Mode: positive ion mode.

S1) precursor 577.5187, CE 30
318.8986 37
264.2688 96
177.9410 42
136.9400 59
115.9979 35
109.1016 79 C8H13+
97.1016 73 C7H13+
95.0861 94 C7H11+
85.1016 59 C6H13+
83.0861 100 C6H11+
81.0704 71 C6H9+
71.0864 58 C5H11+
69.0704 45 C5H9+
67.0549 61 C5H7+
65.9805 28
59.0611 56
57.0707 56 C4H9+
Interpretation: Composition C37H69O4+; not identified further. Estimated probability 0.98. Eluted at 638 s.

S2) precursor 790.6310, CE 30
185.0767 6
184.0733 100 C5H15NO4P+
125.0003 5 C2H6O4P+
86.0970 9 C5H12N+
Interpretation: Fragments are those of a phosphatidylcholine. Mass fits PC 36:0, C44H88NO8P, as [M+H]+. Eluted at 643 s.

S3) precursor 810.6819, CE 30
282.2788 12
265.2721 22
264.2684 100
252.2684 7 C17H34N+
184.0733 93
146.9814 6
92.0776 4
86.0971 10
59.0612 4
Interpretation: hexosylceramide; HexCer 18:1;O2/24:1; C48H91NO8; [M+H]+. Eluted at 632 s.

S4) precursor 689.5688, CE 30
689.5677 100 C41H78NaO6+ precursor
468.4124 54
467.4088 39 C27H56NaO4+
466.5035 43
95.0860 76 C7H11+
92.0763 39
85.1019 70 C6H13+
83.0863 44 C6H11+
71.0862 56 C5H11+
57.0708 76 C4H9+
54.0412 31
Interpretation: Tentative composition C41H78NaO6+. Eluted at 670 s.

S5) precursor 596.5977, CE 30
580.5880 17
579.5887 39
578.5875 100 C38H76NO2+
312.3257 59
294.3145 15
285.2993 18
284.2953 53 C18H38NO+
266.2846 52 C18H36N+
130.0205 10
126.0647 9
109.1015 13 C8H13+
102.1278 13 C6H16N+
97.1017 16 C7H13+
95.0860 28 C7H11+
92.0785 13
83.0860 14 C6H11+
81.0704 25 C6H9+
71.0865 10 C5H11+
67.0552 13 C5H7+
60.0453 35 C2H6NO+
59.0613 22
57.0707 14 C4H9+
Interpretation: C38H78NO3+; most likely C38H77NO3 as [M+H]+. No structure assigned. Likely class: Sphingolipids. Estimated probability 0.96. Eluted at 643 s.

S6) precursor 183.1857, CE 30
183.1855 100 C11H23N2+ precursor
181.1697 2
142.1229 1
141.1387 1 C8H17N2+
127.1230 1 C7H15N2+
125.1075 4 C7H13N2+
124.1123 7 C8H14N+
113.1078 3 C6H13N2+
101.1158 2
100.1126 20 C6H14N+
99.0922 1 C5H11N2+
98.9846 1
98.0970 5 C6H12N+
86.0971 18 C5H12N+
84.0814 6 C5H10N+
83.0862 1 C6H11+
72.0897 1
72.0815 2 C4H10N+
71.0863 18 C5H11+
69.0708 2 C5H9+
58.0661 1 C3H8N+
57.0709 2 C4H9+
Interpretation: Composition C11H23N2+; not identified further. Estimated probability 0.99. Eluted at 660 s.

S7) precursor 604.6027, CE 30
436.0447 27
367.2763 26
264.2682 100
236.2378 40 C16H30N+
109.1013 26 C8H13+
97.1017 30 C7H13+
95.0861 30 C7H11+
92.0769 48
88.1127 22 C5H14N+
71.0864 44 C5H11+
59.0613 60
Interpretation: Level 3: Cer 40:1;O2 | C40H79NO3 | [M+H-H2O]+. Sum composition; the individual chains are not resolved. Eluted at 656 s.

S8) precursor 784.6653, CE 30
282.2791 6 C18H36NO+
265.2723 14
264.2686 67 C18H34N+
252.2689 5 C17H34N+
184.0733 100
86.0971 7
Interpretation: hexosylceramide; HexCer 18:1;O2/22:0; C46H89NO8; [M+H]+. Eluted at 634 s.

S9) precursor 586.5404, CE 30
552.5044 11
551.5026 27
368.1096 7
314.2769 21
313.2736 100
278.8037 6
257.2456 9
239.2377 9 C16H31O+
236.0138 7
123.1168 9 C9H15+
109.1015 14 C8H13+
102.1279 6 C6H16N+
97.1015 7 C7H13+
95.0861 20 C7H11+
88.8682 5
85.1017 23 C6H13+
83.0863 14 C6H11+
81.0706 10 C6H9+
71.0864 28 C5H11+
69.0707 10 C5H9+
59.0614 8
57.0708 35 C4H9+
Interpretation: Level 3: DG 16:0_16:0 | C35H68O5 | [M+NH4]+. Eluted at 635 s.

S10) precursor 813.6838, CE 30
264.2680 5
185.0767 5
184.0733 100 C5H15NO4P+
86.0972 9 C5H12N+
Interpretation: Lipid SM 42:2;O2 (C47H93N2O6P, [M+H]+); chains and positions are not fixed. Estimated probability 0.97. Eluted at 631 s.

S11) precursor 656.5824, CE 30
496.4438 12
495.4405 25
467.4102 11 C29H55O4+
440.3822 29
439.3774 97
412.3507 12
411.3473 33 C25H47O4+
384.3181 15
383.3162 61 C23H43O4+
183.1744 45 C12H23O+
155.1431 14 C10H19O+
127.1120 34 C8H15O+
109.1015 55 C8H13+
97.1015 20 C7H13+
95.0861 68 C7H11+
85.1018 56 C6H13+
83.0862 23 C6H11+
81.0708 29 C6H9+
71.0863 69 C5H11+
67.0550 16 C5H7+
59.0613 11
57.0708 100 C4H9+
Interpretation: triacylglycerol; TG 36:0; C39H74O6; [M+NH4]+. Eluted at 660 s.

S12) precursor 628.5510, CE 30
467.4089 12
440.3813 17
439.3784 43 C27H51O4+
412.3488 37
411.3467 100
383.3172 11 C23H43O4+
183.1746 38 C12H23O+
155.1431 31 C10H19O+
136.9401 12
127.1120 21 C8H15O+
123.1172 13 C9H15+
109.1014 38 C8H13+
97.1019 14 C7H13+
95.0860 76 C7H11+
85.1018 50 C6H13+
83.0863 14 C6H11+
81.0706 28 C6H9+
71.0863 58 C5H11+
69.0706 13 C5H9+
67.0550 15 C5H7+
59.0612 16
57.0708 74 C4H9+
Interpretation: Lipid: TG 34:0 (C37H70O6, [M+NH4]+). Only the total of carbons and double bonds is known. Eluted at 643 s.

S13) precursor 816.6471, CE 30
185.0764 8
184.0733 100 C5H15NO4P+
124.9999 5 C2H6O4P+
86.0969 7 C5H12N+
Interpretation: Lipid: PC 38:1 (C46H90NO8P, [M+H]+). Eluted at 639 s.

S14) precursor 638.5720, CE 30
603.5347 27 C39H71O4+
502.9473 11
340.2917 23
339.2888 100
309.2792 9 C20H37O2+
283.2634 28 C18H35O2+
282.1631 8
265.2523 11
135.1169 10 C10H15+
121.1015 11 C9H13+
97.1018 19 C7H13+
95.0861 25 C7H11+
92.0795 12
92.0745 8
83.0862 19 C6H11+
81.0705 14 C6H9+
71.0864 12 C5H11+
69.0707 23 C5H9+
67.0551 10 C5H7+
59.0613 25
57.0707 14 C4H9+
55.0552 11 C4H7+
Interpretation: DG 18:1_18:1, C39H72O5, [M+NH4]+; diacylglycerol by its class-specific fragments. Double-bond positions are not determined. Eluted at 638 s.

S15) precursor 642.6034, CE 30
608.5610 11
607.5644 34
501.0125 10
342.3086 27
341.3056 100 C21H41O3+
245.1125 8
111.1172 20 C8H15+
109.1015 19 C8H13+
95.0862 31 C7H11+
92.0766 20
85.1018 28 C6H13+
83.0863 20 C6H11+
81.0706 23 C6H9+
71.0863 36 C5H11+
69.0708 13 C5H9+
59.0613 20
57.0707 43 C4H9+
Interpretation: Level 3: DG 18:0_18:0 | C39H76O5 | [M+NH4]+. Eluted at 662 s.

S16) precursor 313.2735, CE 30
313.2730 61 C19H37O3+ precursor
256.2637 62
149.0227 35
102.0920 33
95.0860 50 C7H11+
92.0800 49
92.0752 59
91.0548 45 C7H7+
83.0860 52 C6H11+
82.0504 30
78.0480 29
71.0863 82 C5H11+
69.0708 27 C5H9+
59.0612 41
57.0707 100 C4H9+
Interpretation: Composition C19H37O3+; not identified further. Estimated probability 0.90. Eluted at 637 s.

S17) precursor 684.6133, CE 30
523.4734 20 C33H63O4+
495.4402 21
468.4127 36
467.4098 90 C29H55O4+
440.3797 25
439.3782 58 C27H51O4+
411.3466 32
383.3161 18 C23H43O4+
211.2052 16
183.1745 42 C12H23O+
127.1119 16 C8H15O+
123.1171 16 C9H15+
109.1016 54 C8H13+
97.1018 17 C7H13+
95.0860 74 C7H11+
85.1018 49 C6H13+
83.0862 25 C6H11+
81.0706 35 C6H9+
71.0863 75 C5H11+
67.0551 23 C5H7+
59.0612 13
57.0708 100 C4H9+
Interpretation: [M+NH4]+ of TG 38:0, C41H78O6 (rule-based lipid annotation). Eluted at 671 s.

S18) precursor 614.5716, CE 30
580.5377 20
579.5351 45 C37H71O4+
342.3074 21
341.3051 86 C21H41O3+
314.2769 20
313.2733 100
239.2373 7 C16H31O+
123.1169 11 C9H15+
111.1171 9 C8H15+
109.1018 23 C8H13+
97.1017 14 C7H13+
95.0861 30 C7H11+
92.0774 12
85.1017 24 C6H13+
83.0862 22 C6H11+
81.0706 23 C6H9+
71.0863 47 C5H11+
69.0707 9 C5H9+
67.0551 12 C5H7+
59.0613 15
57.0708 42 C4H9+
57.0345 9 C3H5O+
Interpretation: diacylglycerol; DG 16:0_18:0; C37H72O5; [M+NH4]+. Eluted at 650 s.

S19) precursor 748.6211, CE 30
184.0732 100 C5H15NO4P+
88.1127 30 C5H14N+
86.0970 5 C5H12N+
Interpretation: Level 3: PC O-34:0 | C42H86NO7P | [M+H]+. Eluted at 633 s.

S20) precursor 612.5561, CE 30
578.5228 12
577.5197 43 C37H69O4+
340.2920 24
339.2889 78
314.2757 24
313.2735 100
311.2955 16 C20H39O2+
283.2629 20
239.2359 12
135.1167 17 C10H15+
121.1018 13 C9H13+
109.1013 20 C8H13+
97.1016 22 C7H13+
95.0862 37 C7H11+
85.1018 21 C6H13+
83.0864 27 C6H11+
81.0706 24 C6H9+
71.0863 27 C5H11+
69.0706 27 C5H9+
67.0551 16 C5H7+
59.0612 23
57.0708 34 C4H9+
Interpretation: Head-group and chain ions give diacylglycerol: DG 16:0_18:1, C37H70O5, [M+NH4]+. Double-bond positions are not determined. Eluted at 636 s.

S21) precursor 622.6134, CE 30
282.2793 12 C18H36NO+
265.2719 19
264.2685 100 C18H34N+
252.2687 9 C17H34N+
236.2370 5
59.0612 5
Interpretation: Cer 18:1;O2/22:0, C40H79NO3, [M+H]+; ceramide by its class-specific fragments. Eluted at 654 s.

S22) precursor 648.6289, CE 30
283.2824 4
282.2785 13
265.2720 22
264.2685 100 C18H34N+
252.2683 11
Interpretation: Cer 18:1;O2/24:1, C42H81NO3, [M+H]+; ceramide by its class-specific fragments. Double-bond positions are not determined. Eluted at 653 s.

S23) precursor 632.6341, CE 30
282.2788 14
265.2714 21
264.2684 100
252.2686 12 C17H34N+
89.0602 5
71.0864 5 C5H11+
59.0612 4
Interpretation: Lipid: Cer 18:1;O2/24:0 (C42H83NO3, [M+H-H2O]+). Eluted at 666 s.

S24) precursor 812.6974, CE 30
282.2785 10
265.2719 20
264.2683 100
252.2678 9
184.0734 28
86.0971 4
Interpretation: Level 3: HexCer 18:1;O2/24:0 | C48H93NO8 | [M+H]+. Eluted at 648 s.

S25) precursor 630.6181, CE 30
411.3445 7
344.7673 4
282.2796 10 C18H36NO+
265.2713 16
264.2687 100 C18H34N+
262.2521 8
252.2681 10
141.8625 4
140.8370 4
109.1017 9 C8H13+
102.1282 9 C6H16N+
97.1021 6 C7H13+
95.0858 7 C7H11+
92.0781 6
85.1016 5 C6H13+
81.0707 5 C6H9+
71.0863 5 C5H11+
59.0612 7
57.0708 10 C4H9+
Interpretation: Head-group and chain ions give ceramide: Cer 18:1;O2/24:1, C42H81NO3, [M+H-H2O]+. Eluted at 654 s.

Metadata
Species: Homo sapiens
Mass spectrometer: Thermo Q Exactive Orbitrap
Study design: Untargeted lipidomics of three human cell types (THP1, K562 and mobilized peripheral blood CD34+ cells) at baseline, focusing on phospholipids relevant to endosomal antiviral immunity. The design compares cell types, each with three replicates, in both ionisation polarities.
Material: cultured cells
Strain: K562
Genotype: IFITM3 overexpression
Sample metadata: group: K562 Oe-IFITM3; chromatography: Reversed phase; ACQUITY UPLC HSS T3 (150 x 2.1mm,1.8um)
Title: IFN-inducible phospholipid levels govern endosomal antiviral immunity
